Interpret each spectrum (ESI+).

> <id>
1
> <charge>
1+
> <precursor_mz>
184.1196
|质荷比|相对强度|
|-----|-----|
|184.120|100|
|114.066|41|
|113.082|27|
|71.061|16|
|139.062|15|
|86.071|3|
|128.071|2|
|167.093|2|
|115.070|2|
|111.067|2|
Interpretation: Composition C7H14N5O+; not identified further. Elutes at 0.3 min.
Assigned peaks: m/z 71.061 C3H7N2+ | m/z 86.071 C3H8N3+ loss of C4H6N2O | m/z 111.067 C4H7N4+ loss of C3H7NO | m/z 113.082 C4H9N4+ loss of C3H5NO | m/z 114.066 C4H8N3O+ loss of C3H6N2 | m/z 139.062 C5H7N4O+ loss of C2H7N | m/z 167.093 C7H11N4O+ loss of NH3 | m/z 184.120 C7H14N5O+ precursor

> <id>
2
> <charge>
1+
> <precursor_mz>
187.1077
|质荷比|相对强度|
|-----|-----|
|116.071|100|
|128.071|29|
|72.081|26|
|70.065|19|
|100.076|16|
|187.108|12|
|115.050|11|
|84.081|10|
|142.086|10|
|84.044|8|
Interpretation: Ion C8H15N2O3+, likely [M+H]+ of C8H14N2O3; structure open. Elutes at 0.3 min.
Ranked candidates for C8H14N2O3 [M+H]+: Alanyl-proline, CC(N)C(=O)N1CCCC1C(=O)O (30%) | 1-[2-(methylamino)acetyl]pyrrolidine-2-carboxylic acid, CNCC(=O)N1CCCC1C(=O)O (3%) | something else (67%)
Assigned peaks: m/z 70.065 C4H8N+ | m/z 72.081 C4H10N+ | m/z 84.044 C4H6NO+ | m/z 84.081 C5H10N+ | m/z 100.076 C5H10NO+ loss of C3H5NO2 | m/z 115.050 C4H7N2O2+ loss of C4H8O | m/z 116.071 C5H10NO2+ loss of C3H5NO | m/z 128.071 C6H10NO2+ loss of C2H5NO | m/z 142.086 C7H12NO2+ loss of CH3NO | m/z 187.108 C8H15N2O3+ precursor

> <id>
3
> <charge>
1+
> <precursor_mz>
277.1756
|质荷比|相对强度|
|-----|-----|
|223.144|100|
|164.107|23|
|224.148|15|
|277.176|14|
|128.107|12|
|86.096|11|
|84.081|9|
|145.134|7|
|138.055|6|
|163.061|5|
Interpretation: Ion C12H25N2O5+, likely [M+H]+ of C12H24N2O5; structure open. Elutes at 0.3 min.
Ranked candidates for C12H24N2O5 [M+H]+: CC(=O)NCCCCCNCC(=O)C(O)C(O)CO (in silico) (15%) | CC(=O)NCCCCCNCC1(O)OCC(O)C1O (in silico) (5%) | something else (80%)
Assigned peaks: m/z 84.081 C5H10N+ | m/z 86.096 C5H12N+ | m/z 128.107 C7H14NO+ | m/z 138.055 C7H8NO2+ | m/z 145.134 C7H17N2O+ | m/z 164.107 C10H14NO+ | m/z 223.144 C12H19N2O2+ loss of 3 H2O | m/z 277.176 C12H25N2O5+ precursor

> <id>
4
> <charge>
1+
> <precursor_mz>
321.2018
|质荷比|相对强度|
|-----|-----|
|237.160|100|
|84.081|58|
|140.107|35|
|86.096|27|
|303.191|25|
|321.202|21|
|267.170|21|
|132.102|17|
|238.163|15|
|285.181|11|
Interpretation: Ion C14H29N2O6+, likely [M+H]+ of C14H28N2O6; structure open. Elutes at 0.3 min.
Ranked candidates for C14H28N2O6 [M+H]+: CCC(=O)NCCCCCNCC(=O)C(O)C(O)C(O)CO (in silico) (20%) | something else (80%)
Assigned peaks: m/z 84.081 C5H10N+ | m/z 86.096 C5H12N+ | m/z 132.102 C6H14NO2+ | m/z 140.107 C8H14NO+ | m/z 237.160 C13H21N2O2+ loss of CH8O4 | m/z 267.170 C14H23N2O3+ loss of 3 H2O | m/z 285.181 C14H25N2O4+ loss of 2 H2O | m/z 303.191 C14H27N2O5+ loss of H2O | m/z 321.202 C14H29N2O6+ precursor

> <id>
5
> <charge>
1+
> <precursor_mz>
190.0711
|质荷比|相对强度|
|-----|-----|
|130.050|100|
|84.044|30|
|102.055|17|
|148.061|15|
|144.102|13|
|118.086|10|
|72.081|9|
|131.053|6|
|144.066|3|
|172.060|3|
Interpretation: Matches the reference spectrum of N-acetyl-dl-glutamic acid. Formula C7H11NO5, ion [M+H]+, structure CC(=O)NC(CCC(=O)O)C(=O)O. Elutes at 0.4 min.
Assigned peaks: m/z 72.081 C4H10N+ | m/z 84.044 C4H6NO+ | m/z 102.055 C4H8NO2+ loss of C3H4O3 | m/z 118.086 C5H12NO2+ loss of C2O3 | m/z 130.050 C5H8NO3+ from *CC(NC(C)=O)C(=O)O | m/z 144.066 C6H10NO3+ loss of CH2O2 | m/z 148.061 C5H10NO4+ loss of C2H2O | m/z 172.060 C7H10NO4+ loss of H2O

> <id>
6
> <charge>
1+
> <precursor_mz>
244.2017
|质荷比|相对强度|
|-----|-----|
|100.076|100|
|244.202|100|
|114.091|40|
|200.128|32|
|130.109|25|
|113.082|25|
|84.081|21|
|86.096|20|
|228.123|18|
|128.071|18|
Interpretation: Ion C12H26N3O2+, likely [M+H]+ of C12H25N3O2; structure open. Elutes at 0.4 min.
Ranked candidates for C12H25N3O2 [M+H]+: CCC(=O)NCCCCNCCCNC(C)=O (in silico) (17%) | CCC(=O)NCCCNCCCCNC(C)=O (in silico) (4%) | something else (79%)
Assigned peaks: m/z 84.081 C5H10N+ | m/z 86.096 C5H12N+ | m/z 100.076 C5H10NO+ | m/z 114.091 C6H12NO+ | m/z 128.071 C6H10NO2+ | m/z 244.202 C12H26N3O2+ precursor

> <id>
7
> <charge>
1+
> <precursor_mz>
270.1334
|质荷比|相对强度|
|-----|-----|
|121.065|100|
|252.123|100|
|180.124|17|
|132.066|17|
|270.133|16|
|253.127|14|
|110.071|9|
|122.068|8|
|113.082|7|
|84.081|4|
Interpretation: Ion C13H20NO5+, likely [M+H]+ of C13H19NO5; structure open. Elutes at 0.4 min.
Assigned peaks: m/z 84.081 C5H10N+ | m/z 121.065 C8H9O+ | m/z 132.066 C5H10NO3+ | m/z 252.123 C13H18NO4+ loss of H2O | m/z 270.133 C13H20NO5+ precursor

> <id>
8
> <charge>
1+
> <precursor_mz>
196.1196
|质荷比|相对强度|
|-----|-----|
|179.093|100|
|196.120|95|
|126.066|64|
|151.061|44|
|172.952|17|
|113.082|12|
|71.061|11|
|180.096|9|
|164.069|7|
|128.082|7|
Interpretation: Best formula C8H13N5O as [M+H]+; not identified further. Elutes at 0.4 min.
Assigned peaks: m/z 71.061 C3H7N2+ | m/z 113.082 C4H9N4+ loss of C4H5NO | m/z 126.066 C5H8N3O+ loss of C3H6N2 | m/z 128.082 C5H10N3O+ loss of C3H4N2 | m/z 151.061 C6H7N4O+ loss of C2H7N | m/z 179.093 C8H11N4O+ loss of NH3 | m/z 196.120 C8H14N5O+ precursor

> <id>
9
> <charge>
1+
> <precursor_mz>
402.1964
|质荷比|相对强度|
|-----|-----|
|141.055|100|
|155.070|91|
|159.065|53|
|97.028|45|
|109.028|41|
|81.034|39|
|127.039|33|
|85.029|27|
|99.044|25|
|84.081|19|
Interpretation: Ion C15H32NO11+, likely [M+NH4]+ of C15H28O11; structure open. Class: Organooxygen compounds. Elutes at 0.5 min.
Assigned peaks: m/z 81.034 C5H5O+ | m/z 85.029 C4H5O2+ | m/z 97.028 C5H5O2+ | m/z 99.044 C5H7O2+ | m/z 109.028 C6H5O2+ | m/z 127.039 C6H7O3+ | m/z 141.055 C7H9O3+ | m/z 155.070 C8H11O3+ | m/z 159.065 C7H11O4+

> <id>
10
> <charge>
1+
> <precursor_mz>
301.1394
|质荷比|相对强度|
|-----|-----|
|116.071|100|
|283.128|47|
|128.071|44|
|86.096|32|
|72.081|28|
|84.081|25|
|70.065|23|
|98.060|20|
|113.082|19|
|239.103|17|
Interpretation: Ion C13H21N2O6+, likely [M+H]+ of C13H20N2O6; structure open. Elutes at 0.5 min.
Assigned peaks: m/z 70.065 C4H8N+ | m/z 72.081 C4H10N+ | m/z 84.081 C5H10N+ | m/z 86.096 C5H12N+ | m/z 98.060 C5H8NO+ | m/z 116.071 C5H10NO2+ | m/z 128.071 C6H10NO2+ | m/z 239.103 C11H15N2O4+ loss of C2H6O2 | m/z 283.128 C13H19N2O5+ loss of H2O

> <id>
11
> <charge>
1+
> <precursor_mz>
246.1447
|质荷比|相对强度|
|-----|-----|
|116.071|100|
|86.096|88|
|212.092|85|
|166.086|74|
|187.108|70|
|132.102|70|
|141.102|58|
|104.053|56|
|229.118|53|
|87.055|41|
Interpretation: Ion C10H20N3O4+, likely [M+H]+ of C10H19N3O4; structure open. Elutes at 0.6 min.
Ranked candidates for C10H19N3O4 [M+H]+: Asparaginyl-Isoleucine, CCC(C)C(NC(=O)C(N)CC(N)=O)C(=O)O (18%) | Asn-Leu, CC(C)CC(NC(=O)C(N)CC(N)=O)C(=O)O (4%) | something else (78%)
Assigned peaks: m/z 86.096 C5H12N+ | m/z 87.055 C3H7N2O+ | m/z 116.071 C5H10NO2+ | m/z 132.102 C6H14NO2+ | m/z 141.102 C7H13N2O+ | m/z 166.086 C9H12NO2+ loss of CH8N2O2 | m/z 187.108 C8H15N2O3+ loss of C2H5NO | m/z 229.118 C10H17N2O4+ loss of NH3

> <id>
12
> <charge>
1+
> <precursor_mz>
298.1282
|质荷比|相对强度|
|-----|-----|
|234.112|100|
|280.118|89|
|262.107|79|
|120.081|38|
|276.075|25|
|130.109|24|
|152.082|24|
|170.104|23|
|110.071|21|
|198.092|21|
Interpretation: Ion C14H20NO6+, likely [M+H]+ of C14H19NO6; structure open. Class: Carboxylic acids and derivatives. Elutes at 0.6 min.
Ranked candidates for C14H19NO6 [M+H]+: O=C(O)C(Cc1ccccc1)NCC(=O)C(O)C(O)CO (9%) | O=C(O)C(Cc1ccccc1)NCC1(O)OCC(O)C1O (6%) | something else (85%)
Assigned peaks: m/z 120.081 C8H10N+ | m/z 198.092 C13H12NO+ | m/z 234.112 C13H16NO3+ loss of CH2O2 + H2O | m/z 262.107 C14H16NO4+ loss of 2 H2O | m/z 280.118 C14H18NO5+ loss of H2O

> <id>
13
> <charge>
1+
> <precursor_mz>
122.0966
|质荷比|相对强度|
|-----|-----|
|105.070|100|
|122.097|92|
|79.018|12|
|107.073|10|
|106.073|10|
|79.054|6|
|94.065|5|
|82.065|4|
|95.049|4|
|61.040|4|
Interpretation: Composition C8H12N+; not identified further. Elutes at 0.7 min.
Assigned peaks: m/z 79.054 C6H7+ loss of C2H5N | m/z 94.065 C6H8N+ loss of C2H4 | m/z 105.070 C8H9+ loss of NH3 | m/z 122.097 C8H12N+ precursor

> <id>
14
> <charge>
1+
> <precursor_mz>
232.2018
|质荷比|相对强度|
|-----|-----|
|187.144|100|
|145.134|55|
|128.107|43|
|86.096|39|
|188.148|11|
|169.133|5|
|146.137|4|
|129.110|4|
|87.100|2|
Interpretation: Ion C11H26N3O2+, likely [M+NH4]+ of C11H22N2O2; structure open. Elutes at 0.7 min.
Assigned peaks: m/z 86.096 C5H12N+ | m/z 128.107 C7H14NO+ | m/z 145.134 C7H17N2O+ loss of C4H9NO | m/z 169.133 C9H17N2O+ loss of C2H9NO | m/z 187.144 C9H19N2O2+ loss of C2H7N

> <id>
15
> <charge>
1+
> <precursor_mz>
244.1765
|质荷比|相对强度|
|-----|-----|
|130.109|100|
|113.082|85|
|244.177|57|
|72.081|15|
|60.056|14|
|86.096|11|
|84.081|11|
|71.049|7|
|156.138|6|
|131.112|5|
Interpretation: Composition C10H22N5O2+; not identified further. Elutes at 0.8 min.
Assigned peaks: m/z 71.049 C4H7O+ | m/z 72.081 C4H10N+ | m/z 84.081 C5H10N+ | m/z 86.096 C5H12N+ | m/z 113.082 C4H9N4+ | m/z 244.177 C10H22N5O2+ precursor

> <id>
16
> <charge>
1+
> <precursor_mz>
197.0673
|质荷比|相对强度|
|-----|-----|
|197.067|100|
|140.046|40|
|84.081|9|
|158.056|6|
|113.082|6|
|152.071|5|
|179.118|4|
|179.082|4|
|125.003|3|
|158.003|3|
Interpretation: Ion C7H9N4O3+, likely [M+H]+ of C7H8N4O3; structure open. Elutes at 0.9 min.
Ranked candidates for C7H8N4O3 [M+H]+: 1,7-dimethyluric acid, Cn1c(=O)[nH]c2[nH]c(=O)n(C)c2c1=O (18%) | something else (82%)
Assigned peaks: m/z 113.082 C4H9N4+ loss of C3O3 | m/z 140.046 C5H6N3O2+ loss of C2H3NO | m/z 158.056 C5H8N3O3+ loss of C2HN | m/z 197.067 C7H9N4O3+ precursor

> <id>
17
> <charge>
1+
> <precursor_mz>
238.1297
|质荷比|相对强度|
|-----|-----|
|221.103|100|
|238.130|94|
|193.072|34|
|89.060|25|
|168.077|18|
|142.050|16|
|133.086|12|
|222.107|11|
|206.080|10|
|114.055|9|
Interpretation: Formula only (level 4): ion C10H16N5O2+; adduct uncertain. Elutes at 1.1 min.
Assigned peaks: m/z 114.055 C5H8NO2+ | m/z 168.077 C7H10N3O2+ loss of C3H6N2 | m/z 193.072 C8H9N4O2+ loss of C2H7N | m/z 206.080 C9H10N4O2+• | m/z 221.103 C10H13N4O2+ loss of NH3 | m/z 238.130 C10H16N5O2+ precursor

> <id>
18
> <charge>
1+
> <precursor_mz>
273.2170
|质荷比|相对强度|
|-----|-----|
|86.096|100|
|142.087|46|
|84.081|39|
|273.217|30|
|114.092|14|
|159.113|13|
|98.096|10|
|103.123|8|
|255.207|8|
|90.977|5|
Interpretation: Ion C14H29N2O3+, likely [M+H]+ of C14H28N2O3; structure open. Elutes at 1.1 min.
Assigned peaks: m/z 84.081 C5H10N+ | m/z 86.096 C5H12N+ | m/z 98.096 C6H12N+ | m/z 103.123 C5H15N2+ | m/z 114.092 C6H12NO+ | m/z 142.087 C7H12NO2+ | m/z 159.113 C7H15N2O2+ | m/z 255.207 C14H27N2O2+ loss of H2O | m/z 273.217 C14H29N2O3+ precursor

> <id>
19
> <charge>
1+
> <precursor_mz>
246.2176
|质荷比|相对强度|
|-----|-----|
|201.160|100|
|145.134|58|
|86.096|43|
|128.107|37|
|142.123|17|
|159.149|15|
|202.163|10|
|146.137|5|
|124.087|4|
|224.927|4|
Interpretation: Composition C12H28N3O2+; not identified further. Elutes at 1.4 min.
Assigned peaks: m/z 86.096 C5H12N+ | m/z 124.087 C6H10N3+ | m/z 128.107 C7H14NO+ | m/z 142.123 C8H16NO+ | m/z 145.134 C7H17N2O+ | m/z 159.149 C8H19N2O+ loss of C4H9NO | m/z 201.160 C10H21N2O2+ loss of C2H7N

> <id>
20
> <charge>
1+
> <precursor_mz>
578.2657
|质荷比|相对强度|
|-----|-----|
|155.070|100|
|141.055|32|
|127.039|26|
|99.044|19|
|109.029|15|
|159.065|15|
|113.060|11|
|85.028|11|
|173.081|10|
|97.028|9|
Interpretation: Ion C22H44NO16+, likely [M+NH4]+ of C22H40O16; structure open. Elutes at 2.0 min.
Ranked candidates for C22H40O16 [M+NH4]+: OCC1OC(COCC2C(CO)OC(COCC3C(CO)OC(O)C(O)C3O)C(O)C2O)C(O)C(O)C1O (15%) | something else (85%)
Assigned peaks: m/z 85.028 C4H5O2+ | m/z 97.028 C5H5O2+ | m/z 99.044 C5H7O2+ | m/z 109.029 C6H5O2+ | m/z 113.060 C6H9O2+ | m/z 127.039 C6H7O3+ | m/z 141.055 C7H9O3+ | m/z 155.070 C8H11O3+ | m/z 159.065 C7H11O4+ | m/z 173.081 C8H13O4+

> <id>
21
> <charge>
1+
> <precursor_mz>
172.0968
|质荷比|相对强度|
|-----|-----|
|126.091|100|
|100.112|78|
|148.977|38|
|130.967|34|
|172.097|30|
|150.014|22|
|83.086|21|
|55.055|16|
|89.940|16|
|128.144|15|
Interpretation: Composition C8H14NO3+; not identified further. Elutes at 2.1 min.
Assigned peaks: m/z 55.055 C4H7+ | m/z 83.086 C6H11+ loss of C2H3NO3 | m/z 100.112 C6H14N+ loss of C2O3 | m/z 126.091 C7H12NO+ loss of CH2O2 | m/z 172.097 C8H14NO3+ precursor

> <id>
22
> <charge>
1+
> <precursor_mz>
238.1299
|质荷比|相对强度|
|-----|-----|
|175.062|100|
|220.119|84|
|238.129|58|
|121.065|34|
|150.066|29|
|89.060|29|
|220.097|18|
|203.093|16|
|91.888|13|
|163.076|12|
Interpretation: Ion formula probably C10H16N5O2+. Elutes at 2.1 min.
Assigned peaks: m/z 150.066 C7H8N3O+ loss of C3H8N2O | m/z 175.062 C8H7N4O+ loss of C2H9NO | m/z 203.093 C10H11N4O+ loss of H2O + NH3 | m/z 220.119 C10H14N5O+ loss of H2O | m/z 238.129 C10H16N5O2+ precursor

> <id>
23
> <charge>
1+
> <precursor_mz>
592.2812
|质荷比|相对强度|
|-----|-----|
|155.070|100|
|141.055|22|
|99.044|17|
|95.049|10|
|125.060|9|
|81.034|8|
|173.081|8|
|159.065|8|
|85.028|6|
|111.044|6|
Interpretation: Ion C23H46NO16+, likely [M+NH4]+ of C23H42O16; structure open. Elutes at 2.3 min.
Assigned peaks: m/z 81.034 C5H5O+ | m/z 85.028 C4H5O2+ | m/z 95.049 C6H7O+ | m/z 99.044 C5H7O2+ | m/z 111.044 C6H7O2+ | m/z 125.060 C7H9O2+ | m/z 141.055 C7H9O3+ | m/z 155.070 C8H11O3+ | m/z 159.065 C7H11O4+ | m/z 173.081 C8H13O4+

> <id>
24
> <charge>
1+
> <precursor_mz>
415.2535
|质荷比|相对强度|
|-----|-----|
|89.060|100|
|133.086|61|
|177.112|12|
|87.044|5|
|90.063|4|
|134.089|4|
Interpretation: Tentative: Nonaethylene glycol (C18H38O10, [M+H]+), OCCOCCOCCOCCOCCOCCOCCOCCOCCO, or a close isomer. Elutes at 2.5 min.
Assigned peaks: m/z 87.044 C4H7O2+ | m/z 89.060 C4H9O2+ | m/z 133.086 C6H13O3+ | m/z 177.112 C8H17O4+

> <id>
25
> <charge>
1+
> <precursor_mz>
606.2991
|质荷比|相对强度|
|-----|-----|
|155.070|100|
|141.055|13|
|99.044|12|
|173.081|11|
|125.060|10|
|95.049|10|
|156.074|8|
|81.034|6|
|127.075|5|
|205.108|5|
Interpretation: Ion C24H48NO16+, likely [M+NH4]+ of C24H44O16; structure open. Elutes at 2.5 min.
Ranked candidates for C24H44O16 [M+NH4]+: COCC1OC(OC2C(COC)OC(OC3C(COC)OC(O)C(OC)C3O)C(OC)C2O)C(OC)C(O)C1O (44%) | COC1C(O)OC(CO)C(OC2OC(CO)C(OC3OC(CO)C(O)C(OC)C3OC)C(OC)C2OC)C1OC (8%) | COCC1OC(OC2C(COC)OC(OC3C(COC)OC(O)C(O)C3OC)C(O)C2OC)C(O)C(OC)C1O (6%) | something else (42%)
Assigned peaks: m/z 81.034 C5H5O+ | m/z 95.049 C6H7O+ | m/z 99.044 C5H7O2+ | m/z 125.060 C7H9O2+ | m/z 127.075 C7H11O2+ | m/z 141.055 C7H9O3+ | m/z 155.070 C8H11O3+ | m/z 173.081 C8H13O4+ | m/z 205.108 C9H17O5+

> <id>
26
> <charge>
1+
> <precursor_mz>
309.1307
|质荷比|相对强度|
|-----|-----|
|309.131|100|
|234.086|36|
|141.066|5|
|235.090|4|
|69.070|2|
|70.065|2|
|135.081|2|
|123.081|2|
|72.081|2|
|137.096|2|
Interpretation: Ion C14H22NaO6+, likely [M+Na]+ of C14H22O6; structure open. Elutes at 2.6 min.
Ranked candidates for C14H22O6 [M+Na]+: COc1cc(CCCO)cc(OC)c1OC(CO)CO (29%) | something else (71%)
Assigned peaks: m/z 69.070 C5H9+ | m/z 123.081 C8H11O+ | m/z 135.081 C9H11O+ | m/z 137.096 C9H13O+ | m/z 234.086 C11H15NaO4+• | m/z 309.131 C14H22NaO6+ precursor

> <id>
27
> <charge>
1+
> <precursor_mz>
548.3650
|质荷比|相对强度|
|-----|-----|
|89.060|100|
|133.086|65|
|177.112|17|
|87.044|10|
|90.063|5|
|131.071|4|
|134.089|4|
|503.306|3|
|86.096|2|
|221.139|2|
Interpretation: Ion C24H54NO12+, likely [M+NH4]+ of C24H50O12; structure open. Elutes at 2.7 min.
Ranked candidates for C24H50O12 [M+NH4]+: CCOCCOCCOCCOCCOCCOCCOCCOCCOCCOCCOCCO (in silico) (13%) | something else (87%)
Assigned peaks: m/z 87.044 C4H7O2+ | m/z 89.060 C4H9O2+ | m/z 133.086 C6H13O3+ | m/z 177.112 C8H17O4+

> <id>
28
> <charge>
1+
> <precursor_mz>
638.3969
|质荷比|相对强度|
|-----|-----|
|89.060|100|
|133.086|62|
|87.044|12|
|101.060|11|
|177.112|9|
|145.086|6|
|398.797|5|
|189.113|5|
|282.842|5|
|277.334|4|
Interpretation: Ion C27H60NO15+, likely [M+NH4]+ of C27H56O15; structure open. Elutes at 2.7 min.
Ranked candidates for C27H56O15 [M+NH4]+: OCCOCCOCCOCCOCCOCCOCCOCCOCCOCCOCCOCOCCOCCO (11%) | OCCOCCOCCOCCOCCOCCOCC(O)COCCOCCOCCOCCOCCOCCO (in silico) (10%) | something else (79%)
Assigned peaks: m/z 87.044 C4H7O2+ | m/z 89.060 C4H9O2+ | m/z 101.060 C5H9O2+ | m/z 133.086 C6H13O3+ | m/z 145.086 C7H13O3+ | m/z 177.112 C8H17O4+ | m/z 189.113 C9H17O4+

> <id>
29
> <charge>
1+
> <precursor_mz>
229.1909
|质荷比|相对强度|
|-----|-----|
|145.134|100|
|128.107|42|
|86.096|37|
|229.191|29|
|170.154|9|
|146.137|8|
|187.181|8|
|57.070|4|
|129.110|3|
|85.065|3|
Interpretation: Level 3: related to the [M+H]+ ion of a known compound, CCC(=O)NCCCCCNC(C)=O, with +C2H4 (+28.0313 Da). Formula C12H24N2O2, [M+H]+. Elutes at 2.7 min.
Assigned peaks: m/z 85.065 C5H9O+ | m/z 86.096 C5H12N+ | m/z 128.107 C7H14NO+ | m/z 145.134 C7H17N2O+ loss of C5H8O | m/z 170.154 C10H20NO+ loss of C2H5NO | m/z 187.181 C10H23N2O+ loss of C2H2O | m/z 229.191 C12H25N2O2+ precursor

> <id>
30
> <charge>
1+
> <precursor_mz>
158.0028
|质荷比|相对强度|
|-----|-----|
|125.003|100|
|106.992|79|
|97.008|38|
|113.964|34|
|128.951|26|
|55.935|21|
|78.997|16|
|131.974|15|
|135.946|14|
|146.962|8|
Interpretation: No annotation. Elutes at 2.8 min.

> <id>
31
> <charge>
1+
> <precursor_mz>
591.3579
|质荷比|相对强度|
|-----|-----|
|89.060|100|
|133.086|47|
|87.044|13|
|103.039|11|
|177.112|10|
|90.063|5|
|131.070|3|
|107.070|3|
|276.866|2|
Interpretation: [M+H]+ of C26H54O14. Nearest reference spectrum HO-PEG13-OH, OCCOCCOCCOCCOCCOCCOCCOCCOCCOCCOCCOCCOCCO; the fit is partial, so an isomer is as likely. Elutes at 2.8 min.
Assigned peaks: m/z 87.044 C4H7O2+ | m/z 89.060 C4H9O2+ | m/z 131.070 C6H11O3+ | m/z 133.086 C6H13O3+ | m/z 177.112 C8H17O4+

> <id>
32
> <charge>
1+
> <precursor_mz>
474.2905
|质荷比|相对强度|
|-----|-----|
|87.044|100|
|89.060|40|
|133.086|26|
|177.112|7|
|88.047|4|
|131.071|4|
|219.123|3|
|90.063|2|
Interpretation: Ion C20H44NO11+, likely [M+NH4]+ of C20H40O11; structure open. Elutes at 2.9 min.
Ranked candidates for C20H40O11 [M+NH4]+: CC(=O)OCCOCCOCCOCCOCCOCCOCCOCCOCCO (in silico) (23%) | something else (77%)
Assigned peaks: m/z 87.044 C4H7O2+ | m/z 89.060 C4H9O2+ | m/z 133.086 C6H13O3+ | m/z 177.112 C8H17O4+

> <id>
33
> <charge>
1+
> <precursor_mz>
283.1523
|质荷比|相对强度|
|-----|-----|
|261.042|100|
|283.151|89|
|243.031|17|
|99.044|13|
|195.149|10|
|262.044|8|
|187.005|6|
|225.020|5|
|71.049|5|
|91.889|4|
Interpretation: Unknown. Elutes at 3.1 min.

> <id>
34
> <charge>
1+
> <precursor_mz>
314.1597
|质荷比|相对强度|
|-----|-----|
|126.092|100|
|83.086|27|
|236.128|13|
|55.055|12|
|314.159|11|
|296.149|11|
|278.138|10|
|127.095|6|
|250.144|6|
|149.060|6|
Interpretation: Composition C15H24NO6+; not identified further. Elutes at 3.1 min.
Assigned peaks: m/z 55.055 C4H7+ | m/z 83.086 C6H11+ | m/z 126.092 C7H12NO+ | m/z 149.060 C9H9O2+ | m/z 236.128 C13H18NO3+ loss of C2H6O3 | m/z 250.144 C14H20NO3+ loss of CH2O2 + H2O | m/z 278.138 C15H20NO4+ loss of 2 H2O | m/z 296.149 C15H22NO5+ loss of H2O | m/z 314.159 C15H24NO6+ precursor

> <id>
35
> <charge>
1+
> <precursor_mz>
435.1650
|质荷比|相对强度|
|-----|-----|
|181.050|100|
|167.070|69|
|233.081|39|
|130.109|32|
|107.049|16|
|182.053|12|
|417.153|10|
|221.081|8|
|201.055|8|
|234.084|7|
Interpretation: Ion C22H27O9+, likely [M+H]+ of C22H26O9; structure open. Elutes at 3.2 min.
Ranked candidates for C22H26O9 [M+H]+: Ciwujiatone, COc1cc(C(=O)C2COC(c3cc(OC)c(O)c(OC)c3)C2CO)cc(OC)c1O (45%) | COc1cc(C2OCC3C2COC3(O)c2cc(OC)c(O)c(OC)c2)cc(OC)c1O (in silico) (3%) | something else (52%)
Assigned peaks: m/z 107.049 C7H7O+ | m/z 167.070 C9H11O3+ | m/z 181.050 C9H9O4+ | m/z 201.055 C12H9O3+ | m/z 221.081 C12H13O4+ | m/z 233.081 C13H13O4+ | m/z 417.153 C22H25O8+ loss of H2O

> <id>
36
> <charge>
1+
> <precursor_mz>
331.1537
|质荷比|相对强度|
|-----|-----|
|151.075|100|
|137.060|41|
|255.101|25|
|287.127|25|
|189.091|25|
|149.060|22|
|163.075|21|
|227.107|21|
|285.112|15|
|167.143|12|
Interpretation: Composition C19H23O5+; not identified further. Elutes at 3.3 min.
Assigned peaks: m/z 137.060 C8H9O2+ | m/z 149.060 C9H9O2+ | m/z 151.075 C9H11O2+ | m/z 163.075 C10H11O2+ | m/z 167.143 C11H19O+ | m/z 189.091 C12H13O2+ | m/z 227.107 C15H15O2+ | m/z 255.101 C16H15O3+ loss of C3H8O2 | m/z 285.112 C17H17O4+ loss of C2H6O | m/z 287.127 C17H19O4+ loss of C2H4O

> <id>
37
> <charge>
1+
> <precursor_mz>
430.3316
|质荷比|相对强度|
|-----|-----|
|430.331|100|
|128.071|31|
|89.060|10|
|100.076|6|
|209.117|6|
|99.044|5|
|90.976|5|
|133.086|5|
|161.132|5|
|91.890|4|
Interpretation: Composition C27H44NO3+; not identified further. Elutes at 3.4 min.
Assigned peaks: m/z 99.044 C5H7O2+ | m/z 100.076 C5H10NO+ | m/z 128.071 C6H10NO2+ | m/z 161.132 C12H17+ | m/z 209.117 C12H17O3+ | m/z 430.331 C27H44NO3+ precursor

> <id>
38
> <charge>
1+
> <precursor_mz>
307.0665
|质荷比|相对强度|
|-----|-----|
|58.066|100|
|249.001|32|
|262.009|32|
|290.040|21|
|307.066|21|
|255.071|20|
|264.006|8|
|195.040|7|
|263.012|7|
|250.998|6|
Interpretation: Ion C15H16ClN2OS+, likely [M+H]+ of C15H15ClN2OS; structure open. Elutes at 3.4 min.
Ranked candidates for C15H15ClN2OS [M+H]+: 3-(2-chloro-5-oxo-10-phenothiazinyl)-1-propanamine, NCCCN1c2ccccc2S(=O)c2ccc(Cl)cc21 (39%) | 10-(3-aminopropyl)-8-chlorophenothiazin-3-ol, NCCCN1c2ccc(O)cc2Sc2ccc(Cl)cc21 (8%) | 10-(3-aminopropyl)-2-chlorophenothiazin-3-ol, NCCCN1c2ccccc2Sc2cc(O)c(Cl)cc21 (in silico) (4%) | something else (49%)
Assigned peaks: m/z 58.066 C3H8N+ | m/z 249.001 C12H8ClNOS+• | m/z 262.009 C13H9ClNOS+ loss of C2H7N | m/z 290.040 C15H13ClNOS+ loss of NH3 | m/z 307.066 C15H16ClN2OS+ precursor

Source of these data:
Source: Homo sapiens
MS platform: Q Exactive
Run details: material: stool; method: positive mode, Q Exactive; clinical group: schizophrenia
Data set: Schizophrenia and aging study
